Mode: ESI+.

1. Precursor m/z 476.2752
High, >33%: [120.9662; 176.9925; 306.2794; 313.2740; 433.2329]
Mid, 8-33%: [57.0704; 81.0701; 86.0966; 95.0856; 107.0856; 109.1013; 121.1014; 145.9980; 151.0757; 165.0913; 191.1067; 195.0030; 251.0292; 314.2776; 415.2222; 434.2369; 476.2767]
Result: Main product ions: 433.2329 C19H39NaO7P+, 313.2740 C19H37O3+. [M+Na]+ of C21H44NO7P. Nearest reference: LPE 16:0; the fit is partial. Branching and the place of the chain on the backbone are not determined. Compound class: lysophosphatidylethanolamine. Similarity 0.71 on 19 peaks. Eluted at 5.1 min.

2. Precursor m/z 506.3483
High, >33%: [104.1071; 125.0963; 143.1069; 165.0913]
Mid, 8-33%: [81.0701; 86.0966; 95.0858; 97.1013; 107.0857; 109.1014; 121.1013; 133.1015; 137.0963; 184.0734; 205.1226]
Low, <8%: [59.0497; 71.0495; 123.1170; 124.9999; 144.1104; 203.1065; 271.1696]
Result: Fragments: 143.1069 C8H15O2+, 125.0963 C8H13O+. Composition C29H48NO6+; not identified further. Likely class: Prenol lipids. Eluted at 5.1 min.

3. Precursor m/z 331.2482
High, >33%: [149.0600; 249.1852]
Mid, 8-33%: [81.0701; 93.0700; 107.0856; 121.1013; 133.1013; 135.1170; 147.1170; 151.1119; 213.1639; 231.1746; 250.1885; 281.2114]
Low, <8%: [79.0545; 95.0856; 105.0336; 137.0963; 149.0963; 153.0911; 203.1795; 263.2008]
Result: Main product ions: 281.2114 C17H29O3+, 249.1852 C16H25O2+, 149.0600 C9H9O2+, 93.0700 C7H9+. Ion C18H35O5+, likely [M+H]+ of C18H34O5; structure open. Likely class: Fatty Acyls. Eluted at 5.1 min.
Structure candidates for C18H34O5 [M+H]+, most likely first: COC(=O)CCCCCCCC(O)CCCCCCC(=O)OC (in silico) (0.13); other (0.87)

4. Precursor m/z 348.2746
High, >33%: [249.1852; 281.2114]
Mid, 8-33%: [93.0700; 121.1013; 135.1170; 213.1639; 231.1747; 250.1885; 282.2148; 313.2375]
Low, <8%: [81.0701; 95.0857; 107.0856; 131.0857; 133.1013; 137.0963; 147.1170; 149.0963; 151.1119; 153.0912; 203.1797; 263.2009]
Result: Main product ions: 313.2375 C18H33O4+, 281.2114 C17H29O3+, 249.1852 C16H25O2+. Ion C18H38NO5+, likely [M+NH4]+ of C18H34O5; structure open. Likely class: Fatty Acyls. Eluted at 5.1 min.
Structure candidates for C18H34O5 [M+NH4]+, most likely first: COC(=O)CCCCCCCC(O)CCCCCCC(=O)OC (in silico) (0.11); COC(=O)CCCCCCCCC(O)CCCCCC(=O)OC (in silico) (0.03); other (0.86)

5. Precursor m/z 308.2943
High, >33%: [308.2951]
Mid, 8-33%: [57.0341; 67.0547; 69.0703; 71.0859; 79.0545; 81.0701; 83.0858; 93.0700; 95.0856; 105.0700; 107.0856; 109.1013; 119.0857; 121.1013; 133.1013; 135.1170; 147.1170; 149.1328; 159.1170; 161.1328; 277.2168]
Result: Assigned ions: 135.1170 C10H15+, 107.0856 C8H11+, 95.0856 C7H11+, 93.0700 C7H9+, 81.0701 C6H9+, 67.0547 C5H7+. Composition C20H38NO+; not identified further. Eluted at 5.1 min.

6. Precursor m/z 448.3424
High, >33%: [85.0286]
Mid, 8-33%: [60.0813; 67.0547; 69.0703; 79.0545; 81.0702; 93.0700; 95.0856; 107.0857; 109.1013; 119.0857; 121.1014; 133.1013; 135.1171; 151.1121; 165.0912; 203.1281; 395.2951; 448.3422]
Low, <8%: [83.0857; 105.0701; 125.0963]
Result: Fragment formulas: 95.0856 C7H11+, 85.0286 C4H5O2+, 81.0702 C6H9+, 60.0813 C3H10N+. Composition C27H46NO4+; not identified further. Likely class: Fatty Acyls. Eluted at 5.1 min.

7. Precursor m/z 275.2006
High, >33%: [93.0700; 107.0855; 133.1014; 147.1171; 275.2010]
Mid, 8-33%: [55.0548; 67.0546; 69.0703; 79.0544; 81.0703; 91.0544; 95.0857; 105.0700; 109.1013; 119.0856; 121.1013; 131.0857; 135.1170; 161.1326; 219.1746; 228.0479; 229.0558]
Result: Peaks explained: 147.1171 C11H15+, 133.1014 C10H13+, 93.0700 C7H9+. Composition C18H27O2+; not identified further. Likely class: Fatty Acyls. Eluted at 5.2 min.

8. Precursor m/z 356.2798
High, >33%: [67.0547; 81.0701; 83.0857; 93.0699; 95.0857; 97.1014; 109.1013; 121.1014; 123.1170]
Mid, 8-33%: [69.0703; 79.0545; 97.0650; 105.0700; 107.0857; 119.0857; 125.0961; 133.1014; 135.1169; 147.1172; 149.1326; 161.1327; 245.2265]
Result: Fragments: 109.1013 C8H13+, 95.0857 C7H11+, 81.0701 C6H9+, 67.0547 C5H7+. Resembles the [M+NH4]+ spectrum of MG 18:2 (m/z 372.3108); the precursor differs by -CH4. (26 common, 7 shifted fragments) So [M+NH4]+ of C20H34O4. The formula is firmer than the structure. Eluted at 5.2 min.

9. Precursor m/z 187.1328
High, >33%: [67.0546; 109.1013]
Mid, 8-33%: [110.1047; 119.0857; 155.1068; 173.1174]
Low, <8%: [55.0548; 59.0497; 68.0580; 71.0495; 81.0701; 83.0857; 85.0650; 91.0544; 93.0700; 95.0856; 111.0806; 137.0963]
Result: Fragment formulas: 109.1013 C8H13+, 67.0546 C5H7+. Ion C10H19O3+, likely [M+H]+ of C10H18O3; structure open. Eluted at 5.2 min.
Structure candidates for C10H18O3 [M+H]+, most likely first: Methyl 9-oxononanoate, COC(=O)CCCCCCCC=O (0.23); other (0.77)

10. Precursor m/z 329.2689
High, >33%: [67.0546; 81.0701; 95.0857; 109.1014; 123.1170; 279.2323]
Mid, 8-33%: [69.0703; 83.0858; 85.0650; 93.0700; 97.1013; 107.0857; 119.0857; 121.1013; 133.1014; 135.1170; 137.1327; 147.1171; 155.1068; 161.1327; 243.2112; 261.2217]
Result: Ion C19H37O4+, likely [M+H]+ of C19H36O4; structure open. Eluted at 5.2 min.

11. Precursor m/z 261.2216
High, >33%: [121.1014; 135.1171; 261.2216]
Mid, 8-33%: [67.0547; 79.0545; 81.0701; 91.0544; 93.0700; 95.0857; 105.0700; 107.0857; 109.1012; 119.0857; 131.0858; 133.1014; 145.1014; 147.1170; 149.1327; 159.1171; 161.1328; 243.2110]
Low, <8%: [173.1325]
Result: Assigned ions: 243.2110 C18H27+, 135.1171 C10H15+, 81.0701 C6H9+. Composition C18H29O+; not identified further. Possibly formed in the source. Co-elutes with scan 10, which gives this ion as a fragment: possibly formed in the source. Eluted at 5.2 min.

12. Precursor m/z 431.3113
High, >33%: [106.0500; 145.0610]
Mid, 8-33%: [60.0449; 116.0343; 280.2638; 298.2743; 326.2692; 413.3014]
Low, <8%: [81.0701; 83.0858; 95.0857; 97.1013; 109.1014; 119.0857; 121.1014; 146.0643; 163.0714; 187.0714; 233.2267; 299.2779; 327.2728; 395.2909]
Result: Fragments: 326.2692 C19H36NO3+, 298.2743 C18H36NO2+, 145.0610 C5H9N2O3+, 106.0500 C3H8NO3+. Ion C22H43N2O6+, likely [M+H]+ of C22H42N2O6; structure open. Likely class: Carboxylic acids and derivatives. Eluted at 5.2 min.
Structure candidates for C22H42N2O6 [M+H]+, most likely first: N-3-hydroxy-13-methyl-hexadecanoyl glycyl-serine, CC(C)CCCCCCCCCCCC(O)CC(=O)NCC(=O)NC(CO)C(=O)O (0.30); CCCCCCCCCCCCCCC(O)CC(=O)NCC(=O)NC(CO)C(=O)O (in silico) (0.03); CCCC(C)CCCCCCCCCC(O)CC(=O)NCC(=O)NC(CO)C(=O)O (0.03); other (0.64)

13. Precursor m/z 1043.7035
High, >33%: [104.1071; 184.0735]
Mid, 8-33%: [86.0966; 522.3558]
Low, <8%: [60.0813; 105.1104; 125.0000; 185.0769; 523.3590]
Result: Fragments: 184.0735 C5H15NO4P+, 104.1071 C5H14NO+, 86.0966 C5H12N+. Composition C52H105N2O14P2+; not identified further. Likely class: Glycerophospholipids. Eluted at 5.2 min.

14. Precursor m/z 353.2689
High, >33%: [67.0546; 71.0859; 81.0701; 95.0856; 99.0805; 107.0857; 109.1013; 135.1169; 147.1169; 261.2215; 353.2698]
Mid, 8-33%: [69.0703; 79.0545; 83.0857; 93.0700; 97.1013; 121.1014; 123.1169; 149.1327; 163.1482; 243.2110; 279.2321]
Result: Fragment formulas: 147.1169 C11H15+, 99.0805 C6H11O+, 95.0856 C7H11+, 81.0701 C6H9+, 71.0859 C5H11+, 67.0546 C5H7+. Composition C21H37O4+; not identified further. Eluted at 5.2 min.

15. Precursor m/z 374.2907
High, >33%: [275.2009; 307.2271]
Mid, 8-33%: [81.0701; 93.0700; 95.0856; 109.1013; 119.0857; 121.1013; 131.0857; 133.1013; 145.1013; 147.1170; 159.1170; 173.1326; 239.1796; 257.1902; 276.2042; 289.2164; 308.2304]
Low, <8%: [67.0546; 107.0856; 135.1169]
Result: Peaks explained: 307.2271 C19H31O3+, 289.2164 C19H29O2+, 275.2009 C18H27O2+. Ion C20H40NO5+, likely [M+NH4]+ of C20H36O5; structure open. Likely class: Fatty Acyls. Eluted at 5.3 min.

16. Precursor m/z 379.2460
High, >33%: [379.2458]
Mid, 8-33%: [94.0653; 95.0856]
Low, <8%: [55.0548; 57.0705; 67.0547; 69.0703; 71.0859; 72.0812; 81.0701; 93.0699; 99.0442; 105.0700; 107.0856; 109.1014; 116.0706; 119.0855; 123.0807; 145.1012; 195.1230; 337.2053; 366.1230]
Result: Composition C20H36NaO5+; not identified further. Another ion of the same compound would help confirm this. Eluted at 5.3 min.

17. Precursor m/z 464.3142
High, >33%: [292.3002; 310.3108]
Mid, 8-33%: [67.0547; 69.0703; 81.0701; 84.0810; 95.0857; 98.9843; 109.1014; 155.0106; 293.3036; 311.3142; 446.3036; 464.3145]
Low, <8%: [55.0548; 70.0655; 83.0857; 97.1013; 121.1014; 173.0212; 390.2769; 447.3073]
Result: Main product ions: 310.3108 C20H40NO+, 292.3002 C20H38N+. Ion C23H47NO6P+, likely [M+H]+ of C23H46NO6P; structure open. Likely class: Glycerophospholipids. Eluted at 5.3 min.
Structure candidates for C23H46NO6P [M+H]+, most likely first: CCCCCC=CCC=CCCCCCCCCNCCOP(=O)(O)OCC(O)CO (in silico) (0.13); other (0.87)

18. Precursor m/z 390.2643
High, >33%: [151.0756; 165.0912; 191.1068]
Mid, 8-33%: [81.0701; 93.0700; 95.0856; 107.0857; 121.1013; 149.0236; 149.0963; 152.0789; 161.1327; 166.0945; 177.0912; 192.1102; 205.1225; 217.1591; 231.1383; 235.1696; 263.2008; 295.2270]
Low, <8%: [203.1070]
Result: Assigned ions: 235.1696 C15H23O2+, 191.1068 C12H15O2+, 165.0912 C10H13O2+, 161.1327 C12H17+, 151.0756 C9H11O2+, 149.0236 C8H5O3+. Composition C23H36NO4+; not identified further. Likely class: Prenol lipids. Eluted at 5.3 min.

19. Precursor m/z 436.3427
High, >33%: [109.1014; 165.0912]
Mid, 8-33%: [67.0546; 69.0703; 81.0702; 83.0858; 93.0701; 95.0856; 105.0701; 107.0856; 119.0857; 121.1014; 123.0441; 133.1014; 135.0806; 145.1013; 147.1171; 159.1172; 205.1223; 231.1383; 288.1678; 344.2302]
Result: Composition C26H46NO4+; not identified further. Eluted at 5.4 min.

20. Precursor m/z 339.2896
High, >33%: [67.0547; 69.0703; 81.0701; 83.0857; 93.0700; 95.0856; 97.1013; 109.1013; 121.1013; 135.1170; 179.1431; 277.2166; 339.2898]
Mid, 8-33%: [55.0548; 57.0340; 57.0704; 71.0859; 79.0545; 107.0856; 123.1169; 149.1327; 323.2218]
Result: Composition C21H39O3+; not identified further. Possibly formed in the source. Eluted at 5.4 min.

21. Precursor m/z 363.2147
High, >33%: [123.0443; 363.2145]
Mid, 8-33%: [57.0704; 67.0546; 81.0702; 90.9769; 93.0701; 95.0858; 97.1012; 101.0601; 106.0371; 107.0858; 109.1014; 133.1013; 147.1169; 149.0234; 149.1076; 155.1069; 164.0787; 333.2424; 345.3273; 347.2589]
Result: Composition C19H32NaO5+; not identified further. Another ion of the same compound would help confirm this. Eluted at 5.4 min.

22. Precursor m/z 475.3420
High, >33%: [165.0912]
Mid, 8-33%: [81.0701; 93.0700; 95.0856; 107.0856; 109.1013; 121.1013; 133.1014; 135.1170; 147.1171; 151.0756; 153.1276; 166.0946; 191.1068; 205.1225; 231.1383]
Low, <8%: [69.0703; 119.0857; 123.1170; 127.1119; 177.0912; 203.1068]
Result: Assigned ions: 205.1225 C13H17O2+, 165.0912 C10H13O2+, 135.1170 C10H15+. Composition C29H47O5+; not identified further. Likely class: Prenol lipids. Eluted at 5.5 min.

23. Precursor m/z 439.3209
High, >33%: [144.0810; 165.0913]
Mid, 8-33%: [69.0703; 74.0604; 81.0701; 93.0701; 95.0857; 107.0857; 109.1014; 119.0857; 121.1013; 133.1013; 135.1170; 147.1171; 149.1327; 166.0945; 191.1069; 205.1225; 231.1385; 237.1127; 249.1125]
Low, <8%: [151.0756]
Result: Composition C29H43O3+; not identified further. Likely class: Prenol lipids. Eluted at 5.5 min.
Structure candidates, most likely first: CC(=CCCC(C)=CCCC1(C)CCc2c(C)c(O)c(C)c(C)c2O1)CCC=C(CO)CO as [M+H-H2O]+ (0.15); CC(=CCCC(C)=CCCC1(C)CCc2c(C)c(O)c(C)c(C)c2O1)CCC=C1COC1 as [M+H]+ (0.04); CC(=CCCC(C)=CCCC(C)(O)CCc1c(C)c(O)c(C)c(C)c1O)CCC=C1COC1 as [M+H-H2O]+ (0.04); other (0.77)

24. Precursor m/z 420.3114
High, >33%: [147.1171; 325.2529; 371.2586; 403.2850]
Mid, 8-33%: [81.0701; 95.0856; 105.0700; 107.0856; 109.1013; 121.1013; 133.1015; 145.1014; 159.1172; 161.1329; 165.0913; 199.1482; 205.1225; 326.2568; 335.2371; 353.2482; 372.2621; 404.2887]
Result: Main product ions: 371.2586 C24H35O3+, 325.2529 C23H33O+. Composition C25H42NO4+; not identified further. Likely class: Steroids and steroid derivatives. Eluted at 5.5 min.

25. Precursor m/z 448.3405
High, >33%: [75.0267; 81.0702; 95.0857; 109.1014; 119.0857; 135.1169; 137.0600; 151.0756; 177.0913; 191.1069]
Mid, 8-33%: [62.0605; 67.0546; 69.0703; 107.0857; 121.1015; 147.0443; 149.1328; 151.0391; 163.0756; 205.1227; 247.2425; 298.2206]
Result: Composition C25H47NNaO4+; not identified further. Likely class: Fatty Acyls. Another ion of the same compound would help confirm this. Eluted at 5.5 min.

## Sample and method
Source: Mus musculus
Mass spectrometer: Q Exactive
Method: C18 positive mode DDA Q Exactive
Material: feces
Project: Maternal Infant Mouse Antibiotics
Accession: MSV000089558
